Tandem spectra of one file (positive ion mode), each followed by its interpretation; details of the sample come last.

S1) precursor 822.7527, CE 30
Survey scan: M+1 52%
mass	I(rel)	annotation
57.0700	75	C4H9+
67.0541	24	C5H7+
69.0698	46	C5H9+
71.0854	91	C5H11+
81.0697	82	C6H9+
83.0852	57	C6H11+
85.1010	41	C6H13+
92.0101	29
95.0854	100	C7H11+
97.1010	26	C7H13+
109.1014	44	C8H13+
111.9392	21
123.1170	34	C9H15+
190.0571	21
266.7994	24
497.2622	25
549.4822	31
698.5115	26
-> Ion formula probably C51H100NO6+. RT 931 s.

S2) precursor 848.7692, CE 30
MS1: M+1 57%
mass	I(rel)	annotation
67.0542	75	C5H7+
69.0699	76	C5H9+
71.0855	42	C5H11+
81.0697	100	C6H9+
83.0852	65	C6H11+
92.0108	33
93.0695	40	C7H9+
95.0852	93	C7H11+
97.1010	70	C7H13+
109.1009	59	C8H13+
121.1006	34	C9H13+
135.1161	59	C10H15+
240.9146	26
264.8309	25
267.7192	28
294.3094	27
333.8221	28
549.4795	38
-> Ion C53H102NO6+, likely [M+NH4]+ of C53H98O6; structure open. Likely class: Glycerolipids. Estimated probability 0.95. RT 965 s.

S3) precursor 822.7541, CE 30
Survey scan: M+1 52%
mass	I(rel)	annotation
57.0698	28	C4H9+
73.9026	25
85.1010	34	C6H13+
92.0079	39
95.0856	48	C7H11+
97.1011	36	C7H13+
109.1003	33	C8H13+
359.9295	33
378.2073	35
549.4877	100	C35H65O4+
551.4978	45
-> Ion C51H100NO6+, likely [M+NH4]+ of C51H96O6; structure open. Likely class: Glycerolipids. Estimated probability 0.94. RT 1001 s.

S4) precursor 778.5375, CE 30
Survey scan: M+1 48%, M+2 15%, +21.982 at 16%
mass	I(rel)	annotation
60.0808	2
86.0961	9	C5H12N+
124.9996	4
184.0729	100	C5H15NO4P+
-> Ion C44H77NO8P+, likely [M+H]+ of C44H76NO8P; structure open. Likely class: Glycerophospholipids. Estimated probability 0.97. RT 1058 s.

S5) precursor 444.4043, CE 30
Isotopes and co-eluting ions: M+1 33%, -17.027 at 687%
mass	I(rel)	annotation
57.0700	19	C4H9+
71.0854	16	C5H11+
92.0104	4
96.1077	4
121.1012	12	C9H13+
139.1108	21	C9H15O+
185.1170	17	C10H17O3+
203.1276	100	C10H19O4+
250.9182	4
-> The ion is C26H54NO4+. Likely class: Fatty Acyls. Estimated probability 1.00. RT 1069 s.

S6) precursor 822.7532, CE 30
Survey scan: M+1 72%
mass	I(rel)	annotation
57.0697	27	C4H9+
67.9456	33
68.0052	25
69.0700	35	C5H9+
71.0854	40	C5H11+
81.0698	41	C6H9+
83.0856	29	C6H11+
92.0067	28
92.0111	59
95.0852	57	C7H11+
292.9202	32
339.1662	33
539.8168	33
549.4847	100	C35H65O4+
-> Ion C51H100NO6+, likely [M+NH4]+ of C51H96O6; structure open. Likely class: Glycerolipids. Estimated probability 1.00. RT 1071 s.

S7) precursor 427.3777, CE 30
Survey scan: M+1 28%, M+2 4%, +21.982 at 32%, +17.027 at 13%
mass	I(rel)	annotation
57.0699	18	C4H9+
69.0698	3
71.0853	23	C5H11+
81.0696	7	C6H9+
93.0698	3
95.0853	3
97.0647	3
97.1013	4
111.1165	2
121.1008	21	C9H13+
139.1113	43	C9H15O+
149.0963	4
167.1065	2
185.1169	10	C10H17O3+
203.1273	100	C10H19O4+
-> Ion C26H51O4+, likely [M+H]+ of C26H50O4; structure open. Likely class: Fatty Acyls. Estimated probability 0.98. RT 1072 s.
Possible structures for C26H50O4 [M+H]+ (probability): bis (2ethylhexyl) sebacate, CCCCC(CC)COC(=O)CCCCCCCCC(=O)OCC(CC)CCCC (0.11) | Dioctyl sebacate, CCCCCCCCOC(=O)CCCCCCCCC(=O)OCCCCCCCC (0.08) | not listed (0.81)

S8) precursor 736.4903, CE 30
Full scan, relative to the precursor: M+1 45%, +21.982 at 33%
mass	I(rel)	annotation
67.0541	27	C5H7+
69.0697	30	C5H9+
79.0541	22	C6H7+
81.0697	40	C6H9+
83.0855	14	C6H11+
91.0540	30	C7H7+
93.0698	26	C7H9+
95.0852	31	C7H11+
97.1006	16	C7H13+
105.0694	19	C8H9+
117.0697	18	C9H9+
119.0855	22	C9H11+
121.1011	35	C9H13+
131.0854	22	C10H11+
135.1168	18	C10H15+
237.2202	15	C16H29O+
311.2574	100	C19H35O3+
595.4690	88
-> The ion is C41H71NO8P+. Likely class: Glycerophospholipids. Estimated probability 1.00. RT 1077 s.

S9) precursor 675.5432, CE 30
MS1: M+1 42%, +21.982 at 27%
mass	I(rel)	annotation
86.0962	7	C5H12N+
124.9996	2
184.0730	100	C5H15NO4P+
-> The ion is C37H76N2O6P+. Estimated probability 1.00. RT 1085 s.

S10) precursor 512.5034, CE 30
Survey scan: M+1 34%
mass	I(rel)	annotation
56.9449	4
57.0700	3
67.9992	3
71.0857	3
88.0756	9	C4H10NO+
92.0092	4
102.0910	6	C5H12NO+
102.1279	4
133.0859	3
143.8922	3
160.1418	3
231.7749	2
256.2384	3
256.2625	100	C16H34NO+
274.2789	3
283.2625	93	C18H35O2+
453.3784	3
512.5009	88	C32H66NO3+ precursor
-> The ion is C32H66NO3+. Estimated probability 0.99. RT 1085 s.

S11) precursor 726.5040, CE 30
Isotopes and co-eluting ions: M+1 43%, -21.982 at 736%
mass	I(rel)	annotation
57.0706	4	C4H9+
59.9930	4
63.0904	4
63.9219	4
67.0543	4	C5H7+
83.0858	6	C6H11+
86.0963	28	C5H12N+
92.0085	7
95.0860	5	C7H11+
146.9812	100	C2H5NaO4P+
173.8097	4
276.0848	5
497.9041	5
508.7036	6
521.4576	18	C36H59NO+•
543.4368	32	C33H60NaO4+
667.4336	7
-> [M+Na]+ of PC 30:1, C38H74NO8P. Estimated probability 0.96. RT 1093 s.

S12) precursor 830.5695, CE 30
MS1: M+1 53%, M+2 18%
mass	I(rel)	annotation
60.0630	3
75.0035	3
86.0962	9	C5H12N+
92.0069	4
126.9138	4
184.0728	100	C5H15NO4P+
207.1843	4
244.0581	4
354.3434	4
427.2556	4
430.1486	4
549.0325	5
-> [M+H]+ of PC 40:8, C48H80NO8P (rule-based lipid annotation). RT 1097 s.

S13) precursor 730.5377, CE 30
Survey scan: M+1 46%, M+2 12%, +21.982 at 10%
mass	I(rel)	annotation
86.0962	8	C5H12N+
124.9996	3
184.0730	100	C5H15NO4P+
-> [M+H]+ of PC 32:2, C40H76NO8P (rule-based lipid annotation). Only the total of carbons and double bonds is known. RT 1097 s.

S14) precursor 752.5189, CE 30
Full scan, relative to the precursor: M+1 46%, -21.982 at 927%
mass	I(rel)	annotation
67.0541	4	C5H7+
69.0697	6	C5H9+
81.0699	8	C6H9+
83.0853	6	C6H11+
86.0964	34	C5H12N+
93.0695	2
95.0851	6	C7H11+
97.1010	4
109.1010	2
121.1008	6	C9H13+
135.1165	5	C10H15+
146.9814	100	C2H5NaO4P+
237.2212	3
439.2216	4
547.4698	18
569.4541	41
693.4457	7	C37H67NaO8P+
752.5170	3	C40H76NNaO8P+ precursor
-> The ion is C40H76NNaO8P+. Likely class: Glycerophospholipids. Estimated probability 0.93. RT 1098 s.

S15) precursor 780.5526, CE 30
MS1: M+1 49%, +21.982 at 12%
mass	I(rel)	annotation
60.0810	2
86.0962	9	C5H12N+
124.9996	3
184.0730	100	C5H15NO4P+
-> [M+H]+ of PC 36:5, C44H78NO8P (rule-based lipid annotation). RT 1099 s.

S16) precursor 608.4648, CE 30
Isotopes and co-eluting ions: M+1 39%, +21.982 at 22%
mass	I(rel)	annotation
67.9673	7
86.0965	10	C5H12N+
92.0094	31
97.1154	6
104.1068	75	C5H14NO+
116.1539	7
124.9999	7	C2H6O4P+
152.8548	7
154.0646	8	C11H8N+
184.0734	100	C5H15NO4P+
-> Fragments are those of a lysophosphatidylcholine. Mass fits LPC 24:0, C32H66NO7P, as [M+H]+. RT 1105 s.

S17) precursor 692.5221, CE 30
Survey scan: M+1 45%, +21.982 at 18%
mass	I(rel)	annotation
50.0065	2
62.9405	2
86.0965	5	C5H12N+
92.0074	7
98.0746	2
125.0002	3
184.0729	100	C5H15NO4P+
210.1799	2
281.1676	3
332.2225	3
-> phosphatidylcholine; PC 29:0; C37H74NO8P; [M+H]+. Only the total of carbons and double bonds is known. RT 1113 s.

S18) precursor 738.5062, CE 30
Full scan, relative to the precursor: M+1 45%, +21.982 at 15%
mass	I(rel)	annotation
67.0541	29	C5H7+
69.0699	27	C5H9+
79.0541	18	C6H7+
81.0698	34	C6H9+
83.0854	21	C6H11+
91.0542	25	C7H7+
93.0698	25	C7H9+
95.0852	34	C7H11+
97.1010	16	C7H13+
105.0699	16	C8H9+
109.1013	16	C8H13+
119.0853	21	C9H11+
121.1010	30	C9H13+
133.1009	17	C10H13+
135.1166	20	C10H15+
184.0724	15	C5H15NO4P+
311.2569	100	C19H35O3+
597.4875	78	C39H65O4+
-> The ion is C41H73NO8P+. Likely class: Glycerophospholipids. Estimated probability 1.00. RT 1118 s.

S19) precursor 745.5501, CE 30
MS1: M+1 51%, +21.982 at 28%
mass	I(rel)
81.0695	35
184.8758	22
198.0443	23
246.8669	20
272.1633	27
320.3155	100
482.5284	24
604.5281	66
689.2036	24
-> Unknown. RT 1120 s.

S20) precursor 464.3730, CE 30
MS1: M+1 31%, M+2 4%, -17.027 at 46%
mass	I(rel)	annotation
57.0698	4	C4H9+
74.0963	100	C4H12N+
149.0231	4
-> Ion formula probably C28H50NO4+. Estimated probability 0.78. RT 1121 s.

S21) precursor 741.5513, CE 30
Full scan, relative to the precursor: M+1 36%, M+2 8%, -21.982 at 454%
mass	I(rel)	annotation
86.0964	32	C5H12N+
92.0072	21
113.9426	8
146.9814	52	C2H5NaO4P+
314.3345	8
558.4854	100
611.7916	9
682.4786	40	C36H70NNaO7P+
695.3082	10
-> Ion C39H79N2NaO7P+, likely [M+Na]+ of C39H79N2O7P; structure open. Likely class: Sphingolipids. Estimated probability 0.93. RT 1123 s.

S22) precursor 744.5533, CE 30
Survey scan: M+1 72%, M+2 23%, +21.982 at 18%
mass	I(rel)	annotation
86.0962	9	C5H12N+
92.0082	2
124.9992	3
184.0730	100	C5H15NO4P+
-> The ion is C41H79NO8P+. Likely class: Glycerophospholipids. Estimated probability 1.00. RT 1124 s.

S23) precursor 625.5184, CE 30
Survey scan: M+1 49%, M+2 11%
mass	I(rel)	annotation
55.0544	41	C4H7+
67.0541	69	C5H7+
69.0697	67	C5H9+
79.0541	52	C6H7+
81.0696	79	C6H9+
83.0853	55	C6H11+
91.0542	64	C7H7+
93.0696	55	C7H9+
95.0853	100	C7H11+
97.1010	39	C7H13+
105.0698	37	C8H9+
107.0855	28	C8H11+
109.1011	49	C8H13+
119.0852	45	C9H11+
121.1013	49	C9H13+
133.1007	40	C10H13+
135.1167	26	C10H15+
339.2872	95
-> Ion C41H69O4+, likely [M+H-H2O]+ of C41H70O5; structure open. Likely class: Glycerolipids. Estimated probability 0.91. RT 1126 s.

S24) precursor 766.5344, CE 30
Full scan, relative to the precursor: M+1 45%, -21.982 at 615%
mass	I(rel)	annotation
67.0542	11	C5H7+
81.0695	15	C6H9+
83.0852	11	C6H11+
86.0962	53	C5H12N+
92.0082	38
92.0128	15
95.0856	11	C7H11+
97.1015	14	C7H13+
129.8417	12
146.9816	100	C2H5NaO4P+
152.9219	11
184.0726	70
185.0767	19
284.9837	13
522.9841	12
561.4839	18	C34H66NaO4+
583.4755	53
694.1034	12
-> Ion formula probably C41H78NNaO8P+. RT 1127 s.

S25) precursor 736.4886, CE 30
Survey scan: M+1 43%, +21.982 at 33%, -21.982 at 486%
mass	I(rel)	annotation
74.0963	15	C4H12N+
92.0103	28	C3H3NNaO+
120.9662	79
164.0071	100	C2H8NNaO4P+
164.1541	15
173.8269	19
273.1470	17	C17H21O3+
305.6908	17
532.8444	21
573.4885	26
587.6766	22
595.4631	39
-> Ion C39H72NNaO8P+, likely [M+Na]+ of C39H72NO8P; structure open. Likely class: Glycerophospholipids. Estimated probability 0.96. RT 1127 s.

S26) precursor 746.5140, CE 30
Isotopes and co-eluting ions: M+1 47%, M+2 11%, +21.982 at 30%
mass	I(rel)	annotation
67.0541	16	C5H7+
79.0542	10	C6H7+
81.0695	13	C6H9+
91.0544	11	C7H7+
91.1099	7
92.0066	18
92.0130	9
93.0695	12	C7H9+
95.0853	7	C7H11+
184.0728	100	C5H15NO4P+
185.0767	15
231.1721	8
376.0160	8
385.2728	26	C25H37O3+
447.5216	8
516.6061	8
580.1744	8
683.0696	9
-> The ion is best explained as C43H73NO7P+. RT 1131 s.

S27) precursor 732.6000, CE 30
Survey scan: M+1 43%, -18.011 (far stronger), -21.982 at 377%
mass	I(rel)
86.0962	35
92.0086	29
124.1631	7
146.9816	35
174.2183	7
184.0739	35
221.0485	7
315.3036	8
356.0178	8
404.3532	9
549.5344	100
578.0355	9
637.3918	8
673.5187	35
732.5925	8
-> Unknown. RT 1133 s.

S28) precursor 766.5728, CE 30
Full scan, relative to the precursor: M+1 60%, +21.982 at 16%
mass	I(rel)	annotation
67.0542	3
81.0698	3
83.0854	4
86.0965	14	C5H12N+
89.0595	4
92.0087	9
102.1275	3
133.0858	3
135.1171	2
146.9816	6
184.0729	100	C5H15NO4P+
203.0538	2
259.9881	2
339.2903	3
340.2921	4
625.5062	4
635.8079	3
693.7501	3
-> The ion is C44H81NO7P+. Likely class: Glycerophospholipids. Estimated probability 0.99. RT 1136 s.

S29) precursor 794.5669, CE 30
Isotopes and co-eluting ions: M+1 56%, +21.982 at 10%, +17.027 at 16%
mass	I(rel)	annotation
86.0965	9	C5H12N+
124.9998	3
130.1573	2
141.9781	2
146.9816	5
184.0732	100	C5H15NO4P+
269.6994	2
304.9902	2
322.9655	2
392.1771	3
-> Ion C45H81NO8P+, likely [M+H]+ of C45H80NO8P; structure open. Likely class: Glycerophospholipids. Estimated probability 0.99. RT 1137 s.

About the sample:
Species: Mus musculus
Mass spectrometer: Thermo Q Exactive Orbitrap
Genotype: Bckdha knockout
Strain: 3T3-L1
Cobalamin: 500 nM
Dose: 100 uM
Time: 96 h
Treatment: iso-FA 16:0[D7] tracer
Material: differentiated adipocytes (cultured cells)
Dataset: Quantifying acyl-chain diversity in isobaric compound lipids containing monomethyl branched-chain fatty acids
